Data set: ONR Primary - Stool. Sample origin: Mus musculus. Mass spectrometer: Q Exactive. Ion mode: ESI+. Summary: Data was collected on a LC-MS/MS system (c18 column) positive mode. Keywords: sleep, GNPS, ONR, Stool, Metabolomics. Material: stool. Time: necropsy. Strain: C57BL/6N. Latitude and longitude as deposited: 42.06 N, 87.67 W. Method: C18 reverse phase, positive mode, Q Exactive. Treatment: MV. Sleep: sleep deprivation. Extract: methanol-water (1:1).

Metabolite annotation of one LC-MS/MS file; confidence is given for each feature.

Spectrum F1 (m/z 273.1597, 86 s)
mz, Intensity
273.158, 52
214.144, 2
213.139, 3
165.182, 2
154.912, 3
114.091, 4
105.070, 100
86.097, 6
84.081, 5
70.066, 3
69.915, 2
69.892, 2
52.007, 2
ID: Best ion formula, uncertain: C16H21N2O2+.
Fragment ions: 84.081 C5H10N+; 86.097 C5H12N+; 105.070 C8H9+; 273.158 precursor

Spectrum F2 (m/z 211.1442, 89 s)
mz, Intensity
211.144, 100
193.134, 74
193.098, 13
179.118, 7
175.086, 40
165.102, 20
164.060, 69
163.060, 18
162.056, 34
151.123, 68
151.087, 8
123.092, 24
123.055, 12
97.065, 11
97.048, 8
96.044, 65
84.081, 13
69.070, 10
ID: Composition C11H19N2O2+; not identified further.
Fragment ions: 69.070 C5H9+; 84.081 C5H10N+; 96.044 C5H6NO+; 97.065 C6H9O+; 123.055 C6H7N2O+ loss of C5H12O; 123.092 C7H11N2+ loss of C4H8O2; 151.087 C8H11N2O+ loss of C3H8O; 151.123 C9H15N2+ loss of C2H4O2; 165.102 C9H13N2O+ loss of C2H6O; 179.118 C10H15N2O+ loss of CH4O; 193.134 C11H17N2O+ loss of H2O; 211.144 precursor

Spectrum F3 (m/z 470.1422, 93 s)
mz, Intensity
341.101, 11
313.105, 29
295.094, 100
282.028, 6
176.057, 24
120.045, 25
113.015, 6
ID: Ion C20H20N7O7+, likely [M+H]+ of C20H19N7O7; structure open.
Fragment ions: 120.045 C7H6NO+; 176.057 C7H6N5O+; 313.105 C14H13N6O3+
Candidates for C20H19N7O7 [M+H]+, with the chance of each: N=c1nc(O)c2nc(CN(C=O)c3ccc(C(=O)NC(CCC(=O)O)C(=O)O)cc3)cnc2[nH]1: 0.45; none of these: 0.55

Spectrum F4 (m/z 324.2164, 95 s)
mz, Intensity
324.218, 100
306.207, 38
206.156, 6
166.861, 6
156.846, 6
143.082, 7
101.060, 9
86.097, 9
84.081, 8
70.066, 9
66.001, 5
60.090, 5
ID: Composition C18H30NO4+; not identified further.
Fragment ions: 70.066 C4H8N+; 84.081 C5H10N+; 86.097 C5H12N+; 101.060 C5H9O2+; 306.207 C18H28NO3+ loss of H2O; 324.218 precursor
Candidates for C18H29NO4 [M+H]+, with the chance of each: CCCC1(CO)CCN(CCOc2ccccc2OC)CC1O: 0.17; CCC(O)c1ccc(OCC(O)CN2CCCCC2)c(OC)c1: 0.09; 1-propyl-3-[(3,4,5-trimethoxyphenyl)methyl]piperidin-4-ol, CCCN1CCC(O)C(Cc2cc(OC)c(OC)c(OC)c2)C1: 0.03; none of these: 0.71

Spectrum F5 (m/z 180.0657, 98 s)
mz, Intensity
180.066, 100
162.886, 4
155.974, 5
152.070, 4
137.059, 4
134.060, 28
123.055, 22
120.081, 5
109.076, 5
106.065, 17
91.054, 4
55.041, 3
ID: Ion C9H10NO3+, likely [M+H]+ of C9H9NO3; structure open.
Fragment ions: 91.054 C7H7+ loss of C2H3NO3; 106.065 C7H8N+ loss of C2H2O3; 134.060 C8H8NO+ loss of CH2O2; 137.059 C8H9O2+ loss of HNCO; 152.070 C8H10NO2+ loss of CO; 180.066 precursor
Candidates for C9H9NO3 [M+H]+, with the chance of each: 2-(2-methylanilino)-2-oxoacetic acid, Cc1ccccc1NC(=O)C(=O)O: 0.09; 2-(4-methylanilino)-2-oxoacetic acid, Cc1ccc(NC(=O)C(=O)O)cc1: 0.04; none of these: 0.87

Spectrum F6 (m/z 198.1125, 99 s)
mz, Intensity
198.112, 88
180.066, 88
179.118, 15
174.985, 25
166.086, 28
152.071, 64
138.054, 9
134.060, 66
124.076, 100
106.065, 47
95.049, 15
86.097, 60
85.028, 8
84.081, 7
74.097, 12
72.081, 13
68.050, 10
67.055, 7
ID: Composition C10H16NO3+; not identified further.
Fragment ions: 67.055 C5H7+; 68.050 C4H6N+; 72.081 C4H10N+; 74.097 C4H12N+; 84.081 C5H10N+; 85.028 C4H5O2+; 86.097 C5H12N+; 95.049 C6H7O+; 106.065 C7H8N+ loss of C3H8O3; 124.076 C7H10NO+ loss of C3H6O2; 134.060 C8H8NO+ loss of C2H8O2; 138.054 C7H8NO2+ loss of C3H8O; 152.071 C8H10NO2+ loss of C2H6O; 166.086 C9H12NO2+ loss of CH4O; 198.112 precursor

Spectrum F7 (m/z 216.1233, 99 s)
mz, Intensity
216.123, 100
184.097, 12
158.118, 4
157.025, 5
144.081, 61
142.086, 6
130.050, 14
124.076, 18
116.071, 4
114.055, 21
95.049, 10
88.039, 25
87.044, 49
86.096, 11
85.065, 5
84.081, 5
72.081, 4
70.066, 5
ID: Composition C10H18NO4+; not identified further. Likely class: Carboxylic acids and derivatives.
Fragment ions: 70.066 C4H8N+; 72.081 C4H10N+; 84.081 C5H10N+; 85.065 C5H9O+; 86.096 C5H12N+; 87.044 C4H7O2+; 88.039 C3H6NO2+; 95.049 C6H7O+; 114.055 C5H8NO2+; 116.071 C5H10NO2+; 124.076 C7H10NO+ loss of C3H8O3; 130.050 C5H8NO3+ loss of C5H10O; 142.086 C7H12NO2+ loss of C3H6O2; 144.081 C10H10N+ loss of H8O4; 158.118 C8H16NO2+ loss of C2H2O2; 184.097 C9H14NO3+ loss of CH4O; 216.123 precursor

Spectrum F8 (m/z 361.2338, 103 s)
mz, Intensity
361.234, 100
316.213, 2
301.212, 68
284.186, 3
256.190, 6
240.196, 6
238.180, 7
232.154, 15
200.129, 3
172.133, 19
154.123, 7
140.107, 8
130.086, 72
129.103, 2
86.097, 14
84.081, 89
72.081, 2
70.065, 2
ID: Ion C17H33N2O6+, likely [M+H]+ of C17H32N2O6; structure open. Likely class: Carboxylic acids and derivatives.
Fragment ions: 84.081 C5H10N+; 86.097 C5H12N+; 130.086 C6H12NO2+; 140.107 C8H14NO+; 154.123 C9H16NO+; 172.133 C9H18NO2+; 232.154 C11H22NO4+; 238.180 C14H24NO2+; 240.196 C14H26NO2+; 256.190 C14H26NO3+; 301.212 C15H29N2O4+ loss of C2H4O2; 361.234 precursor

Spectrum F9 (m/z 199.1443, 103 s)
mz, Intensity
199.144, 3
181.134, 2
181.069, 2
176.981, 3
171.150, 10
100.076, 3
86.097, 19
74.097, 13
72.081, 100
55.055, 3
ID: Composition C10H19N2O2+; not identified further.
Fragment ions: 72.081 C4H10N+; 74.097 C4H12N+; 86.097 C5H12N+; 171.150 C9H19N2O+ loss of CO; 199.144 precursor

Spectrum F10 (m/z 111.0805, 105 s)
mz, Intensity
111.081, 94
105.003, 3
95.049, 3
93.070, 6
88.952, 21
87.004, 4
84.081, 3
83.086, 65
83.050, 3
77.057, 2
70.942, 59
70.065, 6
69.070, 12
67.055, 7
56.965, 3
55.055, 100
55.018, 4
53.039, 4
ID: Composition C7H11O+; not identified further.
Fragment ions: 55.055 C4H7+ loss of C3H4O; 67.055 C5H7+ loss of C2H4O; 69.070 C5H9+ loss of C2H2O; 83.086 C6H11+ loss of CO; 93.070 C7H9+ loss of H2O; 111.081 precursor

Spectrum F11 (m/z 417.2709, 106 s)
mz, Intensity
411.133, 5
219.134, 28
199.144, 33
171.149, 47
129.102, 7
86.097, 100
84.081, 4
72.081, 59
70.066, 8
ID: Ion C19H37N4O6+, likely [M+H]+ of C19H36N4O6; structure open. Likely class: Polypeptides.
Fragment ions: 70.066 C4H8N+; 72.081 C4H10N+; 86.097 C5H12N+; 129.102 C6H13N2O+; 171.149 C9H19N2O+; 199.144 C10H19N2O2+; 219.134 C9H19N2O4+
Candidates for C19H36N4O6 [M+H]+, with the chance of each: CCC(C)C(NC(=O)C(NC(=O)C(N)C(C)C)C(C)C)C(=O)NC(CO)C(=O)O (in silico): 0.08; CC(C)CC(NC(=O)C(NC(=O)C(N)C(C)C)C(C)C)C(=O)NC(CO)C(=O)O (in silico): 0.03; none of these: 0.89

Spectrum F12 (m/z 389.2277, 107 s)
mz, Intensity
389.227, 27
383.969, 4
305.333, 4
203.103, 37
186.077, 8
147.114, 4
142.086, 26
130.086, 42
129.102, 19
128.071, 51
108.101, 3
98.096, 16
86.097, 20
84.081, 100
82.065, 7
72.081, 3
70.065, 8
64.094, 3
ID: Ion C18H33N2O7+, likely [M+H]+ of C18H32N2O7; structure open. Likely class: Carboxylic acids and derivatives.
Fragment ions: 70.065 C4H8N+; 82.065 C5H8N+; 84.081 C5H10N+; 86.097 C5H12N+; 98.096 C6H12N+; 128.071 C6H10NO2+; 129.102 C6H13N2O+; 130.086 C6H12NO2+; 142.086 C7H12NO2+; 186.077 C8H12NO4+; 203.103 C8H15N2O4+; 389.227 precursor
